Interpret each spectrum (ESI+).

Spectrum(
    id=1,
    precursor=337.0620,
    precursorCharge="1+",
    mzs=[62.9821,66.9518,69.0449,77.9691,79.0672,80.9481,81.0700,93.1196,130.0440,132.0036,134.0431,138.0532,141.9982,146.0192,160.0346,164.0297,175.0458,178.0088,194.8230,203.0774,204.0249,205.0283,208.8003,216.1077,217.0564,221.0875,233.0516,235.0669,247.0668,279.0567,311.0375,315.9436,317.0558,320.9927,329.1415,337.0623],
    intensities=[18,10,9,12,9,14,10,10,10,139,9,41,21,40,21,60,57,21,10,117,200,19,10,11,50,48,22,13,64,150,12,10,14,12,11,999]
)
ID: Unassigned. Elutes at 79 s.

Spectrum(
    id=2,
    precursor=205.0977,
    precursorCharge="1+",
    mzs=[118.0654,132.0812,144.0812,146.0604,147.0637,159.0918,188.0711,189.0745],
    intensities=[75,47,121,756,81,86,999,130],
    ion=["C8H8N+ (C3H5NO2 lost)","C9H10N+ (C2H3NO2 lost)","C10H10N+ (CH3NO2 lost)","C9H8NO+ (C2H5NO lost)","","C10H11N2+ (CH2O2 lost)","C11H10NO2+ (NH3 lost)",""]
)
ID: Tryptophan, C11H12N2O2, [M+H]+, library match (level 2). SMILES NC(Cc1c[nH]c2ccccc12)C(=O)O Ambiguous: O=C(O)CNCc1c[nH]c2ccccc12 fits too. Belongs to Organoheterocyclic compounds > Indoles and derivatives. Elutes at 80 s.

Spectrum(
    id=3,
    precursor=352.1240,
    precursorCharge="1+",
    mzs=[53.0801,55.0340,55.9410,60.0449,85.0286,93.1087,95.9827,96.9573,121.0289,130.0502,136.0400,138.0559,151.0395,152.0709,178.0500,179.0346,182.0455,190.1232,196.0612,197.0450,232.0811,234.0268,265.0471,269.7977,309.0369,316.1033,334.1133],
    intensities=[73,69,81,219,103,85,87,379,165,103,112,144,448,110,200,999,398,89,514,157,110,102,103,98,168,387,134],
    ion=["","","","C2H6NO+","C4H5O2+","","","","C7H5O2+","C5H8NO3+","C7H6NO2+","C7H8NO2+","C8H7O3+","C8H10NO2+","C9H8NO3+","C9H7O4+","C8H8NO4+","","","","C9H14NO6+","","","","","C13H18NO8+ (2 H2O lost)","C13H20NO9+ (H2O lost)"]
)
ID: Ion C13H22NO10+, likely [M+H]+ of C13H21NO10; structure open. Likely class: Organooxygen compounds. Confidence 0.95. Elutes at 97 s.
Structure candidates for C13H21NO10 [M+H]+, most likely first: N-Acetyl-9-O-acetylneuraminic acid, CC(=O)NC1C(O)CC(O)(C(=O)O)OC1C(O)C(O)COC(C)=O, p=0.24 | 7-O-Acetyl-N-acetylneuraminic acid, CC(=O)NC1C(O)CC(O)(C(=O)O)OC1C(OC(C)=O)C(O)CO, p=0.08 | CC(=O)NC1C(OC(C)=O)CC(O)(C(=O)O)OC1C(O)C(O)CO, p=0.05 | CC(=O)NC1C(O)CC(O)(C(=O)OC(C)=O)OC1C(O)C(O)CO, p=0.04 | none of these, p=0.59

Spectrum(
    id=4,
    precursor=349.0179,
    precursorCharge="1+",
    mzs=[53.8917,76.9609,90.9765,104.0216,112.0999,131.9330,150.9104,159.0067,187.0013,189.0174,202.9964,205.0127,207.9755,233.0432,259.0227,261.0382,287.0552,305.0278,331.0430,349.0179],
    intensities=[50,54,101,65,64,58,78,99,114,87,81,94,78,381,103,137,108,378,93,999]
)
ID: Unknown. Elutes at 75 s.

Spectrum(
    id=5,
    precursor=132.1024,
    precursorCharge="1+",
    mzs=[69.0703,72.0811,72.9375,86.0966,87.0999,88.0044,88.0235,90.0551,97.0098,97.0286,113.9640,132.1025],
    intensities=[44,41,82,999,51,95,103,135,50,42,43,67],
    ion=["C5H9+ (CH5NO2 lost)","C4H10N+ (C2H4O2 lost)","","C5H12N+ (CH2O2 lost)","","","","C3H8NO2+ (C3H6 lost)","","","","precursor"]
)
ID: Ion C6H14NO2+, likely [M+H]+ of C6H13NO2; structure open. Likely class: Carboxylic acids and derivatives. Confidence 0.94. Elutes at 67 s.
Structure candidates for C6H13NO2 [M+H]+, most likely first: Leucine, CC(C)CC(N)C(=O)O, p=0.48 | Isoleucine, CCC(C)C(N)C(=O)O, p=0.08 | Norleucine, CCCCC(N)C(=O)O, p=0.03 | none of these, p=0.41

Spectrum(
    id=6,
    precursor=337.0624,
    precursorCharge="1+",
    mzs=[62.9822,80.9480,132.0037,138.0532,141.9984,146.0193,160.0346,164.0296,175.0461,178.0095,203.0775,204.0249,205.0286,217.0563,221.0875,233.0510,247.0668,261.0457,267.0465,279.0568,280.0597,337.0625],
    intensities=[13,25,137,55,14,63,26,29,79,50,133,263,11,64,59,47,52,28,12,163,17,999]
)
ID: Unassigned. Elutes at 68 s.

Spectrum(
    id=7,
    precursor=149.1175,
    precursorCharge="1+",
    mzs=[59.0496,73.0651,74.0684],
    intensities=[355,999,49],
    ion=["C3H7O+ (C4H10O2 lost)","C4H9O+ (C3H8O2 lost)",""]
)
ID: Ion C7H17O3+, likely [M+H]+ of C7H16O3; structure open. Confidence 0.96. Elutes at 101 s.

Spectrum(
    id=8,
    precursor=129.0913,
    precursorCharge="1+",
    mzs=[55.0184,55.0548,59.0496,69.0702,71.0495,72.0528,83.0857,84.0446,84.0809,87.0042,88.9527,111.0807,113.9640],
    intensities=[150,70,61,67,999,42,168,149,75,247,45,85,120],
    ion=["C3H3O+ (C4H10O lost)","C4H7+ (C3H6O2 lost)","C3H7O+ (C4H6O lost)","C5H9+ (C2H4O2 lost)","C4H7O+ (C3H6O lost)","","C6H11+ (CH2O2 lost)","","","","","C7H11O+ (H2O lost)",""]
)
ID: Ion C7H13O2+, likely [M+H]+ of C7H12O2; structure open. Confidence 0.92. Elutes at 69 s.

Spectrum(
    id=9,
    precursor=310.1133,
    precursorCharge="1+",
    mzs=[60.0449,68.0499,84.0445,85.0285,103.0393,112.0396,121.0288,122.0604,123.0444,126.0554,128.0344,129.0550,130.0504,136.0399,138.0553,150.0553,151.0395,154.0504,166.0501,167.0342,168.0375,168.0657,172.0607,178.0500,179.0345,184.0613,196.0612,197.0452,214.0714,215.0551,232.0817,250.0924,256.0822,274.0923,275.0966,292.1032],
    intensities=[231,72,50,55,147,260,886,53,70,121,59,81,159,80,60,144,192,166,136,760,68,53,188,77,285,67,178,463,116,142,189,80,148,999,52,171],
    ion=["C2H6NO+","C4H6N+","C4H6NO+","C4H5O2+","C4H7O3+","C5H6NO2+","C7H5O2+","C7H8NO+","C7H7O2+","C6H8NO2+","","","C5H8NO3+","C7H6NO2+","C7H8NO2+","C8H8NO2+","C8H7O3+","C7H8NO3+","C8H8NO3+","C8H7O4+","","C8H10NO3+","C7H10NO4+","C9H8NO3+","C9H7O4+","C8H10NO4+","C9H10NO4+","C9H9O5+","C9H12NO5+ (C2H8O4 lost)","C9H11O6+ (C2H9NO3 lost)","C9H14NO6+ (C2H6O3 lost)","C9H16NO7+ (C2H4O2 lost)","C11H14NO6+ (3 H2O lost)","C11H16NO7+ (2 H2O lost)","","C11H18NO8+ (H2O lost)"]
)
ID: N-acetylneuraminate, C11H19NO9, [M+H]+, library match (level 2). SMILES CC(O)=NC1C(O)CC(O)(C(=O)O)OC1C(O)C(O)CO Could also be Aceneuramic acid (CC(=O)NC(C(O)CC(=O)C(=O)O)C(O)C(O)C(O)CO). Compound class: Organic oxygen compounds > Organooxygen compounds. Elutes at 83 s.

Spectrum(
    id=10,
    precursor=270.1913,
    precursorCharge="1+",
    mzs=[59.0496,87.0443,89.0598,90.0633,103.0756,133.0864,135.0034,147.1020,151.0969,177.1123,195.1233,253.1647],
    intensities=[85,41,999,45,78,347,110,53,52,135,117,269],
    ion=["C3H7O+","C4H7O2+","C4H9O2+","","C5H11O2+","C6H13O3+","","C7H15O3+","C6H15O4+","C8H17O4+ (C3H11NO2 lost)","C8H19O5+ (C3H9NO lost)","C11H25O6+ (NH3 lost)"]
)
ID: Ion C11H28NO6+, likely [M+NH4]+ of C11H24O6; structure open. Likely class: Organooxygen compounds. Confidence 0.99. Elutes at 94 s.
Structure candidates for C11H24O6 [M+NH4]+, most likely first: CC(CO)OCCOCCOCCOCCO (in silico), p=0.10 | CC(O)COCCOCCOCCOCCO, p=0.10 | 2,5,8,11,14-Pentaoxahexadecan-16-ol, COCCOCCOCCOCCOCCO, p=0.07 | none of these, p=0.73

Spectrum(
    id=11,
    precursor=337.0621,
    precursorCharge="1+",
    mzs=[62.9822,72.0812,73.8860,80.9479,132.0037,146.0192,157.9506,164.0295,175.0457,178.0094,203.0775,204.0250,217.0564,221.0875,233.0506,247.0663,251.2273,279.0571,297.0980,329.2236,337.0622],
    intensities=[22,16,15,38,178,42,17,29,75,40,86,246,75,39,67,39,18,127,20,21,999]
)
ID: Not annotated. Elutes at 103 s.

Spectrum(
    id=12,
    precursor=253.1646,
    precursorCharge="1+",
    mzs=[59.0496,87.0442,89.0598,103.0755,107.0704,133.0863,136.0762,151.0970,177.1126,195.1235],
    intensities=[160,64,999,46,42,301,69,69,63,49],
    ion=["C3H7O+","C4H7O2+","C4H9O2+","C5H11O2+","C4H11O3+","C6H13O3+","","C6H15O4+","C8H17O4+ (C3H8O2 lost)","C8H19O5+ (C3H6O lost)"]
)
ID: Ion formula C11H25O6+; adduct and structure open. Likely class: Organooxygen compounds. Confidence 1.00. Elutes at 93 s.

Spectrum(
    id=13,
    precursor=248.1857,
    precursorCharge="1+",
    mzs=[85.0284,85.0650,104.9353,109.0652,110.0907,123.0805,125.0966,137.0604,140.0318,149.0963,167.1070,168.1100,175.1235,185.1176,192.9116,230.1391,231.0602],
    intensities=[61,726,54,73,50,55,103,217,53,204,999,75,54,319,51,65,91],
    ion=["C4H5O2+","C5H9O+","","C7H9O+","","C8H11O+","C8H13O+","","","C10H13O+ (C2H13NO3 lost)","C10H15O2+ (C2H11NO2 lost)","","","C10H17O3+ (C2H9NO lost)","","",""]
)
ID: Ion C12H26NO4+, likely [M+NH4]+ of C12H22O4; structure open. Confidence 0.94. Elutes at 85 s.

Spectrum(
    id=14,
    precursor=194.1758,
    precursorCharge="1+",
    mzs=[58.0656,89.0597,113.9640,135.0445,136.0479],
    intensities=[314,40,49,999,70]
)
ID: Unassigned. Elutes at 92 s.

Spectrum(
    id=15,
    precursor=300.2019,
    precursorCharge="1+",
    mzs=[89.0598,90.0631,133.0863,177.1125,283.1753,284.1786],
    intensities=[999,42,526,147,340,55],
    ion=["C4H9O2+ from *CCOCCO","","C6H13O3+ from *CCOCCOCCO","","C12H27O7+ (NH3 lost)",""]
)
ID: Best structure, with high confidence: Hexaethylene glycol, OCCOCCOCCOCCOCCOCCO (C12H26O7, [M+NH4]+). Likely class: Organooxygen compounds. Confidence 0.94. Elutes at 87 s.
Structure candidates for C12H26O7 [M+NH4]+, most likely first: Hexaethylene glycol, OCCOCCOCCOCCOCCOCCO, p=0.94 | none of these, p=0.06

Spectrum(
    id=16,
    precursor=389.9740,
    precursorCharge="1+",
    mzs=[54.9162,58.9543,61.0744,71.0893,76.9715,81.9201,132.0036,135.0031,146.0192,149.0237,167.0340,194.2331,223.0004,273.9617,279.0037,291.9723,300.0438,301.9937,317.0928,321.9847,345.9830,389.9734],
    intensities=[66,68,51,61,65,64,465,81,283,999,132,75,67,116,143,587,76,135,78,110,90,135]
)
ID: Unknown. Elutes at 79 s.

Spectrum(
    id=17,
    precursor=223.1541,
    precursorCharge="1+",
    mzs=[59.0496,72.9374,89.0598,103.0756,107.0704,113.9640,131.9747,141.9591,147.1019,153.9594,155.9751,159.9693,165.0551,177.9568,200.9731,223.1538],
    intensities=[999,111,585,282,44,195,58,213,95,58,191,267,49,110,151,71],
    ion=["C3H7O+","","C4H9O2+","C5H11O2+","C4H11O3+","","","","C7H15O3+ (C3H8O2 lost)","","","","","","","precursor"]
)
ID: Ion C10H23O5+, likely [M+H]+ of C10H22O5; structure open. Likely class: Organooxygen compounds. Confidence 0.95. Elutes at 99 s.
Structure candidates for C10H22O5 [M+H]+, most likely first: Tetraglyme, COCCOCCOCCOCCOC, p=0.30 | none of these, p=0.70

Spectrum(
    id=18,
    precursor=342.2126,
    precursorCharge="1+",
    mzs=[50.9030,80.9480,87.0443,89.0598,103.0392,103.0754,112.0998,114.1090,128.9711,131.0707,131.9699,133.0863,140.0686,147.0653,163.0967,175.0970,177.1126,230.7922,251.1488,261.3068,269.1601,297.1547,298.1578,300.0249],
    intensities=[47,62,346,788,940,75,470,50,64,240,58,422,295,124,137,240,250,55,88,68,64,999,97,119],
    ion=["","","C4H7O2+","C4H9O2+","C4H7O3+","C5H11O2+","","","","C6H11O3+","","C6H13O3+","","C6H11O4+","C7H15O4+","C8H15O4+","C8H17O4+","","C11H23O6+ (C3H9NO2 lost)","","C11H25O7+ (C3H7NO lost)","C12H25O8+ (C2H7N lost)","",""]
)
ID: Ion C14H32NO8+, likely [M+NH4]+ of C14H28O8; structure open. Confidence 0.91. Elutes at 93 s.
Structure candidates for C14H28O8 [M+NH4]+, most likely first: CCOC(=O)COCCOCCOCCOCCOCCO, p=0.18 | none of these, p=0.82

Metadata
Organism: Mus musculus
Instrument: Q Exactive
Study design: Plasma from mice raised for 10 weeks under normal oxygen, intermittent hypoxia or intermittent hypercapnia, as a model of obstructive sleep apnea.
Time: 10 weeks
Material: blood plasma
Dataset: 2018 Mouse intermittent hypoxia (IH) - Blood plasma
